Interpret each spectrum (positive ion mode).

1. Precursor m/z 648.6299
**Main peaks (> 10 %)** 97.063, 117.100, 184.068, 184.105, 197.182, 223.200, 252.269 [C17H34N+], 257.132, 264.266 [C18H34N+], 265.271, 269.125, 279.155, 282.276 [C18H36NO+], 282.336, 315.162, 352.802, 506.480, 576.611
Result: Fragments are those of a ceramide. Mass fits Cer 18:1;O2/24:1, C42H81NO3, as [M+H]+. Retention time: 9.1 min.

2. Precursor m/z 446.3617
**Main peaks (> 10 %)** 120.078, 122.085, 166.085 [C9H12NO2+], 167.089
**Other peaks (≤ 10 %)** 103.052, 107.051, 121.081, 131.046, 149.055, 153.016, 177.137, 184.075, 185.096 [C13H13O+], 208.129, 298.137, 384.318, 387.368, 412.179
Result: Ion C28H48NO3+, likely [M+H]+ of C28H47NO3; structure open. (p = 0.94). Retention time: 9.6 min.
Ranked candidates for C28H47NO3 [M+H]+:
- 2-(nonadecanoylamino)-3-phenylpropanoic acid, CCCCCCCCCCCCCCCCCCC(=O)NC(Cc1ccccc1)C(=O)O (in silico), p=0.11
- methyl (2S)-2-(octadecanoylamino)-3-phenylpropanoate, CCCCCCCCCCCCCCCCCC(=O)NC(Cc1ccccc1)C(=O)OC (in silico), p=0.07
- not listed, p=0.82

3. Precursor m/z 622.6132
**Main peaks (> 10 %)** 97.065 [C6H9O+], 133.080, 135.120, 252.272, 264.266 [C18H34N+], 265.272, 282.277 [C18H36NO+], 283.287, 285.176, 307.278, 339.301 [C25H39+], 351.305, 352.365, 400.232, 482.430, 604.596 [C40H78NO2+], 619.365, 620.601
Result: Lipid: Cer 18:1;O2/22:0 (C40H79NO3, [M+H]+). Retention time: 10.1 min.

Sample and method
Organism listed for the study: Homo sapiens
Instrument: maXis
Preparation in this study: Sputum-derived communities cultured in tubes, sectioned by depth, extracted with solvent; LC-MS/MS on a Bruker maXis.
This injection: material: sputum culture section; treatment: untreated
Dataset: 3D WinCF Tubes
Accession: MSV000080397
